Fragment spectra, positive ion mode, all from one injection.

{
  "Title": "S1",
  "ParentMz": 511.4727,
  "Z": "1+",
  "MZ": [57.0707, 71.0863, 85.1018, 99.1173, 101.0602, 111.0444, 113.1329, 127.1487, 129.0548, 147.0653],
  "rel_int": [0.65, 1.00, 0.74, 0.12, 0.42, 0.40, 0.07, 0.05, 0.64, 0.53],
  "annotation": ["C4H9+", "C5H11+", "C6H13+", "C7H15+", "C5H9O2+", "C6H7O2+", "C8H17+", "C9H19+", "C6H9O3+", "C6H11O4+"]
}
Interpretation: The ion is C32H63O4+. Class: Fatty Acyls. (p = 0.98). RT = 0.0 min

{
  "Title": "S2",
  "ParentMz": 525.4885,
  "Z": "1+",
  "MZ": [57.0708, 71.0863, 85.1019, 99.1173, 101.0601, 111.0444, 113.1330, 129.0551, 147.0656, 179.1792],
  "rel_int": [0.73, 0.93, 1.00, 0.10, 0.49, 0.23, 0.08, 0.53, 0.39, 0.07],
  "annotation": ["C4H9+", "C5H11+", "C6H13+", "C7H15+", "C5H9O2+", "C6H7O2+", "C8H17+", "C6H9O3+", "C6H11O4+", "C13H23+"]
}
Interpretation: Ion formula probably C33H65O4+. Class: Fatty Acyls. (p = 0.79). RT = 0.2 min

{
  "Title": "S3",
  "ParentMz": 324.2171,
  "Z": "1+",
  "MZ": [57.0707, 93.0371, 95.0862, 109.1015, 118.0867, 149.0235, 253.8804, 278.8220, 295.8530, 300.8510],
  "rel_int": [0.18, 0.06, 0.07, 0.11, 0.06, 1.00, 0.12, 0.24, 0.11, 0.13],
  "annotation": ["C4H9+", "", "C7H11+", "C8H13+", "", "C8H5O3+", "", "", "", ""]
}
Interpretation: Ion C18H30NO4+, likely [M+NH4]+ of C18H26O4; structure open. Class: Benzene and substituted derivatives. (p = 0.93). RT = 0.2 min.
Ranked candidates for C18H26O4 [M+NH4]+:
- Decyl hydrogen phthalate, CCCCCCCCCCOC(=O)c1ccccc1C(=O)O (0.06)
- Dipentyl phthalate, CCCCCOC(=O)c1ccccc1C(=O)OCCCCC (0.05)
- Monoisodecyl phthalate, CC(C)CCCCCCCOC(=O)c1ccccc1C(=O)O (0.03)
- not listed (0.86)

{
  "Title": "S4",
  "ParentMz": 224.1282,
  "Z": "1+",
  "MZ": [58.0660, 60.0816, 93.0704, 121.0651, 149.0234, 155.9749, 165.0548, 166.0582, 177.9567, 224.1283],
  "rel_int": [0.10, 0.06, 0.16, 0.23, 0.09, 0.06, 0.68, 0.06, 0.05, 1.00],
  "annotation": ["C3H8N+", "C3H10N+", "C7H9+", "C8H9O+", "", "", "C9H9O3+", "", "", "C12H18NO3+ precursor"]
}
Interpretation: The ion is C12H18NO3+. (p = 1.00). RT = 0.2 min

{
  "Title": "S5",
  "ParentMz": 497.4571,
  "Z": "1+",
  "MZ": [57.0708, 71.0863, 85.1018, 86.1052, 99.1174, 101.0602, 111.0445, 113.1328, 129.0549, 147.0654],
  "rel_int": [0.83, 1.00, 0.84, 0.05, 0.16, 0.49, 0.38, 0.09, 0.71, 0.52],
  "annotation": ["C4H9+", "C5H11+", "C6H13+", "", "C7H15+", "C5H9O2+", "C6H7O2+", "C8H17+", "C6H9O3+", "C6H11O4+"]
}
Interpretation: Ion C31H61O4+; neutral C31H60O4, RDBE 2; structure open. RT = 0.3 min

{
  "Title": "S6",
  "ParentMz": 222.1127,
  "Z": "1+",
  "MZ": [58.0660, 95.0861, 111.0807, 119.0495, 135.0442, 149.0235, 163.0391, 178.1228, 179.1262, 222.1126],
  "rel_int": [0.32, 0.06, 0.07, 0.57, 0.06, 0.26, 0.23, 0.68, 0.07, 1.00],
  "annotation": ["C3H8N+", "C7H11+", "C7H11O+", "C8H7O+", "C8H7O2+", "C8H5O3+", "C9H7O3+", "C11H16NO+", "", "C12H16NO3+ precursor"]
}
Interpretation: The ion is C12H16NO3+. (p = 1.00). RT = 0.3 min

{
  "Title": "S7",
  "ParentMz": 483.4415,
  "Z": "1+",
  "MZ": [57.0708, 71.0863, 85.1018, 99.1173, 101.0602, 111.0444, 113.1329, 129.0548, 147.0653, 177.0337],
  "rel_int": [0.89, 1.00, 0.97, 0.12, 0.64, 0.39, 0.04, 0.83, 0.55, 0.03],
  "annotation": ["C4H9+", "C5H11+", "C6H13+", "C7H15+", "C5H9O2+", "C6H7O2+", "C8H17+", "C6H9O3+", "C6H11O4+", ""]
}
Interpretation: The ion is C30H59O4+. Class: Fatty Acyls. (p = 0.98). RT = 0.3 min

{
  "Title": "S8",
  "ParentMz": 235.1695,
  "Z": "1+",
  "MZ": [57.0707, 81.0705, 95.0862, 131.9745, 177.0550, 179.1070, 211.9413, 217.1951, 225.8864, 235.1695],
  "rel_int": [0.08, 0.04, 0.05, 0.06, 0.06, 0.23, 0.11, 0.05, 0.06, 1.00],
  "annotation": ["C4H9+", "C6H9+", "C7H11+", "", "", "C11H15O2+", "", "", "", "C15H23O2+ precursor"]
}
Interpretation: The ion is C15H23O2+. (p = 0.97). RT = 0.3 min

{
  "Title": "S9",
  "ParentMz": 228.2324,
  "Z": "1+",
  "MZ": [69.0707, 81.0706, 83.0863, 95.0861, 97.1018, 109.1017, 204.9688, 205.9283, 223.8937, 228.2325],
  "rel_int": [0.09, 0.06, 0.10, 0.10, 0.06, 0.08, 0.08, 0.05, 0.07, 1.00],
  "annotation": ["C5H9+", "C6H9+", "C6H11+", "C7H11+", "C7H13+", "C8H13+", "", "", "", "C14H30NO+ precursor"]
}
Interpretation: The ion is C14H30NO+. (p = 0.96). RT = 0.4 min

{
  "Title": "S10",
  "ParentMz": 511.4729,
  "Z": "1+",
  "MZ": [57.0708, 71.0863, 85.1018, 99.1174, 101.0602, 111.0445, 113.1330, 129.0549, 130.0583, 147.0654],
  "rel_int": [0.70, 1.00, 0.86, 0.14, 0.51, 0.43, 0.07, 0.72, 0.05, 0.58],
  "annotation": ["C4H9+", "C5H11+", "C6H13+", "C7H15+", "C5H9O2+", "C6H7O2+", "C8H17+", "C6H9O3+", "", "C6H11O4+"]
}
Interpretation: The ion is C32H63O4+. Class: Fatty Acyls. (p = 0.98). RT = 0.4 min

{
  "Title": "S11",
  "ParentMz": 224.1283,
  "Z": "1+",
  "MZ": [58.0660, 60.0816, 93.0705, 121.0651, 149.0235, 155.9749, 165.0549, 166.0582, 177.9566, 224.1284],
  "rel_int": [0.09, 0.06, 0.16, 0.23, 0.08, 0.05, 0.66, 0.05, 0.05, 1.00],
  "annotation": ["C3H8N+", "C3H10N+", "C7H9+", "C8H9O+", "", "", "C9H9O3+", "", "", "C12H18NO3+ precursor"]
}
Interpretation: The ion is C12H18NO3+. (p = 1.00). RT = 0.4 min

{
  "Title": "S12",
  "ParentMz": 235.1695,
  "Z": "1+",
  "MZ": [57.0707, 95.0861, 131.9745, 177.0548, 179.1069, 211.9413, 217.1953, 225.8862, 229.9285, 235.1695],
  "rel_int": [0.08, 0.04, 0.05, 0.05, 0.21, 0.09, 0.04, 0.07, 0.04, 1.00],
  "annotation": ["C4H9+", "C7H11+", "", "", "C11H15O2+", "", "", "", "", "C15H23O2+ precursor"]
}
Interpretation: The ion is C15H23O2+. (p = 0.99). RT = 0.5 min

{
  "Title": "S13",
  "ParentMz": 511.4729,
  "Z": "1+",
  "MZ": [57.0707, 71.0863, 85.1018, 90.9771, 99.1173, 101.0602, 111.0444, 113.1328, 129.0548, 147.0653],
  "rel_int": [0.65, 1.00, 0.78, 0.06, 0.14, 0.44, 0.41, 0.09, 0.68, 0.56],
  "annotation": ["C4H9+", "C5H11+", "C6H13+", "", "C7H15+", "C5H9O2+", "C6H7O2+", "C8H17+", "C6H9O3+", "C6H11O4+"]
}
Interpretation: The ion is C32H63O4+. Class: Fatty Acyls. (p = 0.98). RT = 0.6 min

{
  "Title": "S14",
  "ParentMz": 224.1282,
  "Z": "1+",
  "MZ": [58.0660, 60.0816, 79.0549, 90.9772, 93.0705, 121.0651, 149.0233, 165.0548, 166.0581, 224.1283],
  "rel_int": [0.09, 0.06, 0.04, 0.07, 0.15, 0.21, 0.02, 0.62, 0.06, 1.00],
  "annotation": ["C3H8N+", "C3H10N+", "C6H7+", "", "C7H9+", "C8H9O+", "", "C9H9O3+", "", "C12H18NO3+ precursor"]
}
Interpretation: The ion is C12H18NO3+. (p = 1.00). RT = 0.6 min.
Ranked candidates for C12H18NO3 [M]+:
- tyrosine betaine, C[N+](C)(C)C(Cc1ccc(O)cc1)C(=O)O (0.10)
- C[N+](C)(C)CC(OC(=O)O)c1ccccc1 (in silico) (0.05)
- not listed (0.85)

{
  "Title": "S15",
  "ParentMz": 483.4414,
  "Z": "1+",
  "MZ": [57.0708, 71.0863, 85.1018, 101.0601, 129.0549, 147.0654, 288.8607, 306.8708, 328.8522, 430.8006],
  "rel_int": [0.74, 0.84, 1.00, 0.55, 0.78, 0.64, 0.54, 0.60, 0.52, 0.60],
  "annotation": ["C4H9+", "C5H11+", "C6H13+", "C5H9O2+", "C6H9O3+", "C6H11O4+", "", "", "", ""]
}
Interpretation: Ion C30H59O4+, likely [M+H]+ of C30H58O4; structure open. Class: Fatty Acyls. (p = 0.95). RT = 0.8 min.
Ranked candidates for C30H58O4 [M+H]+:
- bis(10-methylundecyl) hexanedioate, CC(C)CCCCCCCCCOC(=O)CCCCC(=O)OCCCCCCCCCC(C)C (0.20)
- didodecyl hexanedioate, CCCCCCCCCCCCOC(=O)CCCCC(=O)OCCCCCCCCCCCC (0.06)
- bis(2-butyloctyl) hexanedioate, CCCCCCC(CCCC)COC(=O)CCCCC(=O)OCC(CCCC)CCCCCC (0.05)
- not listed (0.69)

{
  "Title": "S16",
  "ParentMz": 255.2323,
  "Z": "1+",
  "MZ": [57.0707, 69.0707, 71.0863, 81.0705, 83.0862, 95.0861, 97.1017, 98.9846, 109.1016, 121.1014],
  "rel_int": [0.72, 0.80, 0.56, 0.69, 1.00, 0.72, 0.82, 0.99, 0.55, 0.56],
  "annotation": ["C4H9+", "C5H9+", "C5H11+", "C6H9+", "C6H11+", "C7H11+", "C7H13+", "", "C8H13+", "C9H13+"]
}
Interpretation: The ion is C16H31O2+. (p = 1.00). RT = 0.9 min

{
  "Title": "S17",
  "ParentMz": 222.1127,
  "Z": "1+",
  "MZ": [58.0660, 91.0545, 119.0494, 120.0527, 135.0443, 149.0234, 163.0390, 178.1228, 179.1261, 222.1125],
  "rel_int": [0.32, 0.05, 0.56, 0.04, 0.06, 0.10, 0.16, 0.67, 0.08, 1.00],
  "annotation": ["C3H8N+", "C7H7+", "C8H7O+", "", "C8H7O2+", "C8H5O3+", "C9H7O3+", "C11H16NO+", "", "C12H16NO3+ precursor"]
}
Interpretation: The ion is C12H16NO3+. (p = 1.00). RT = 0.9 min.
Ranked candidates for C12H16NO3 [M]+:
- C[N+](C)(C)CC(=O)c1ccc(C(=O)O)cc1 (in silico) (0.09)
- C[N+](C)(C)C(C(=O)O)C(=O)c1ccccc1 (in silico) (0.07)
- not listed (0.84)

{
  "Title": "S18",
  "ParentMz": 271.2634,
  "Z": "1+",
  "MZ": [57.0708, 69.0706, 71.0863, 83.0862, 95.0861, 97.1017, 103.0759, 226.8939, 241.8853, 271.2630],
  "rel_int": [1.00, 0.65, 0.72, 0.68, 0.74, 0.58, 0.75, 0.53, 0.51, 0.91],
  "annotation": ["C4H9+", "C5H9+", "C5H11+", "C6H11+", "C7H11+", "C7H13+", "C5H11O2+", "", "", "C17H35O2+ precursor"]
}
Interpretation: The ion is C17H35O2+. Class: Fatty Acyls. (p = 1.00). RT = 0.9 min.
Ranked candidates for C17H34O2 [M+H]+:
- Methyl hexadecanoate, CCCCCCCCCCCCCCCC(=O)OC (0.07)
- not listed (0.93)

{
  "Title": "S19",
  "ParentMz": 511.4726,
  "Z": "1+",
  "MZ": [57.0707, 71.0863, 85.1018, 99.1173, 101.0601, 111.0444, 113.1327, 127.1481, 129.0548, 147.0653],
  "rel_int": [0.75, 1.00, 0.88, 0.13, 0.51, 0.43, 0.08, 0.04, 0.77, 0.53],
  "annotation": ["C4H9+", "C5H11+", "C6H13+", "C7H15+", "C5H9O2+", "C6H7O2+", "C8H17+", "C9H19+", "C6H9O3+", "C6H11O4+"]
}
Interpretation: The ion is C32H63O4+. Class: Fatty Acyls. (p = 0.98). RT = 1.0 min

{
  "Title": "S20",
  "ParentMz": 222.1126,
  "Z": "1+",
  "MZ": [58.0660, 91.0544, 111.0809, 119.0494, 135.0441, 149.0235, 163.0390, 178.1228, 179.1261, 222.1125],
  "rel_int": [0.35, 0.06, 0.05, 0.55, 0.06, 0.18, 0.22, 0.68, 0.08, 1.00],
  "annotation": ["C3H8N+", "C7H7+", "C7H11O+", "C8H7O+", "C8H7O2+", "C8H5O3+", "C9H7O3+", "C11H16NO+", "", "C12H16NO3+ precursor"]
}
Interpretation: The ion is C12H16NO3+. (p = 1.00). RT = 1.1 min

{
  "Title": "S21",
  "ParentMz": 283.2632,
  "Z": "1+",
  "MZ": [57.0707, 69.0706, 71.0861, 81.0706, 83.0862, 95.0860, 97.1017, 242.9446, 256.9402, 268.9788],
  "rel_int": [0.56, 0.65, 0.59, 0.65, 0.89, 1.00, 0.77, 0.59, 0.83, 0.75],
  "annotation": ["C4H9+", "C5H9+", "C5H11+", "C6H9+", "C6H11+", "C7H11+", "C7H13+", "", "", ""]
}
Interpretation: The ion is C18H35O2+. (p = 1.00). RT = 1.1 min

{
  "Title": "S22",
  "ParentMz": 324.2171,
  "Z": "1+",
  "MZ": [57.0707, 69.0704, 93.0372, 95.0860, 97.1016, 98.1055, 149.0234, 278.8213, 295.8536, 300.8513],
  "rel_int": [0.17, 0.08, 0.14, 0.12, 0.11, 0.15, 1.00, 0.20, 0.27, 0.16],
  "annotation": ["C4H9+", "C5H9+", "", "C7H11+", "C7H13+", "", "C8H5O3+", "", "", ""]
}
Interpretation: Ion C18H30NO4+, likely [M+NH4]+ of C18H26O4; structure open. Class: Benzene and substituted derivatives. (p = 0.93). RT = 1.1 min.
Ranked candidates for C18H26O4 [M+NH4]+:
- Decyl hydrogen phthalate, CCCCCCCCCCOC(=O)c1ccccc1C(=O)O (0.06)
- Dipentyl phthalate, CCCCCOC(=O)c1ccccc1C(=O)OCCCCC (0.05)
- Monoisodecyl phthalate, CC(C)CCCCCCCOC(=O)c1ccccc1C(=O)O (0.03)
- not listed (0.86)

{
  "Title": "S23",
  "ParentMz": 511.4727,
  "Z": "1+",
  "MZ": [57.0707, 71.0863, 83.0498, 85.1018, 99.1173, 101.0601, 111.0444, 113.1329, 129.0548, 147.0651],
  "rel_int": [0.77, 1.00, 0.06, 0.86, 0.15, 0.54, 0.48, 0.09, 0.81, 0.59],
  "annotation": ["C4H9+", "C5H11+", "C5H7O+", "C6H13+", "C7H15+", "C5H9O2+", "C6H7O2+", "C8H17+", "C6H9O3+", "C6H11O4+"]
}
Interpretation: The ion is C32H63O4+. Class: Fatty Acyls. (p = 0.98). RT = 1.2 min

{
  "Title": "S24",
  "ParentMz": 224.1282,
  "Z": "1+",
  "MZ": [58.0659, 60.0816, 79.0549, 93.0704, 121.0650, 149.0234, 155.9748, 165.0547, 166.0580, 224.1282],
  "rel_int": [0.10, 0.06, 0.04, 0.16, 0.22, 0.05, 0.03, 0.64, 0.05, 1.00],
  "annotation": ["C3H8N+", "C3H10N+", "C6H7+", "C7H9+", "C8H9O+", "", "", "C9H9O3+", "", "C12H18NO3+ precursor"]
}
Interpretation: The ion is C12H18NO3+. (p = 1.00). RT = 1.2 min

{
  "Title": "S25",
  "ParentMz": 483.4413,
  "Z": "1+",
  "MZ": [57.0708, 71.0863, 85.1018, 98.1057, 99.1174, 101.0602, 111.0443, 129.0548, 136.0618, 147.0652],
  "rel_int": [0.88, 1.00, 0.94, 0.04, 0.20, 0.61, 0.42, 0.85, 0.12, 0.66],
  "annotation": ["C4H9+", "C5H11+", "C6H13+", "", "C7H15+", "C5H9O2+", "C6H7O2+", "C6H9O3+", "", "C6H11O4+"]
}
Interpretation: The ion is C30H59O4+. Class: Fatty Acyls. (p = 0.98). RT = 1.2 min

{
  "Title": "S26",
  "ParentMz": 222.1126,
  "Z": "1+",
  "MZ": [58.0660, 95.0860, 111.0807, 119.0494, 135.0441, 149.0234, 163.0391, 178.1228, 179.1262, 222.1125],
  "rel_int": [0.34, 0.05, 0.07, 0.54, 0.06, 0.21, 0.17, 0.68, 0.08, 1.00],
  "annotation": ["C3H8N+", "C7H11+", "C7H11O+", "C8H7O+", "C8H7O2+", "C8H5O3+", "C9H7O3+", "C11H16NO+", "", "C12H16NO3+ precursor"]
}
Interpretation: The ion is C12H16NO3+. (p = 1.00). RT = 1.3 min

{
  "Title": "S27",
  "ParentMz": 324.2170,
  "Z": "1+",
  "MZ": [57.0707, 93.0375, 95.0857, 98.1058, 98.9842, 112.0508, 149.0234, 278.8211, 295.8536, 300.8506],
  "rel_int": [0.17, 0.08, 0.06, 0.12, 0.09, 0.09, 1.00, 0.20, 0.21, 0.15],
  "annotation": ["C4H9+", "", "C7H11+", "", "", "", "C8H5O3+", "", "", ""]
}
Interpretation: Ion C18H30NO4+, likely [M+NH4]+ of C18H26O4; structure open. Class: Benzene and substituted derivatives. (p = 0.93). RT = 1.3 min.
Ranked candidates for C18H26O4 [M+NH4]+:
- Decyl hydrogen phthalate, CCCCCCCCCCOC(=O)c1ccccc1C(=O)O (0.06)
- Dipentyl phthalate, CCCCCOC(=O)c1ccccc1C(=O)OCCCCC (0.05)
- Monoisodecyl phthalate, CC(C)CCCCCCCOC(=O)c1ccccc1C(=O)O (0.03)
- not listed (0.86)

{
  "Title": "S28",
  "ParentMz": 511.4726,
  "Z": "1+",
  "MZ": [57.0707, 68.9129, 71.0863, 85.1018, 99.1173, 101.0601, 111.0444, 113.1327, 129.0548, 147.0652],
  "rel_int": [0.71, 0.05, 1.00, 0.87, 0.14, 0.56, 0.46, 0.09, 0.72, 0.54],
  "annotation": ["C4H9+", "", "C5H11+", "C6H13+", "C7H15+", "C5H9O2+", "C6H7O2+", "C8H17+", "C6H9O3+", "C6H11O4+"]
}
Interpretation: The ion is C32H63O4+. Class: Fatty Acyls. (p = 0.98). RT = 1.4 min

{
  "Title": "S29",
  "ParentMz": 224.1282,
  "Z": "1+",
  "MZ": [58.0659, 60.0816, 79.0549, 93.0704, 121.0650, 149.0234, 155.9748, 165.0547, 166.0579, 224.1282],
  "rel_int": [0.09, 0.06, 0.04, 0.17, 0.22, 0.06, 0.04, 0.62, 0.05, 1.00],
  "annotation": ["C3H8N+", "C3H10N+", "C6H7+", "C7H9+", "C8H9O+", "", "", "C9H9O3+", "", "C12H18NO3+ precursor"]
}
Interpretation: The ion is C12H18NO3+. (p = 1.00). RT = 1.4 min

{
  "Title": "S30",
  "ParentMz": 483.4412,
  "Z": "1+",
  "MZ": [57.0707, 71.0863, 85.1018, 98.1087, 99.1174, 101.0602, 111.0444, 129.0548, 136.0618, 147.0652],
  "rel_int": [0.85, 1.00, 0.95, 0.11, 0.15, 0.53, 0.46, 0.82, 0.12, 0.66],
  "annotation": ["C4H9+", "C5H11+", "C6H13+", "", "C7H15+", "C5H9O2+", "C6H7O2+", "C6H9O3+", "", "C6H11O4+"]
}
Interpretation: The ion is C30H59O4+. Class: Fatty Acyls. (p = 0.98). RT = 1.4 min

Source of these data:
Species: Mus musculus
Acquired on: Q Exactive Plus
Study design: Neuro-2a cells were exposed to the neonicotinoids imidacloprid and acetamiprid at two doses, alongside untreated controls. Non-targeted lipidomics and metabolomics were used to assess changes in cellular profiles.
Sample: treatment: imidacloprid; strain: Neuro-2a; material: cells
Title: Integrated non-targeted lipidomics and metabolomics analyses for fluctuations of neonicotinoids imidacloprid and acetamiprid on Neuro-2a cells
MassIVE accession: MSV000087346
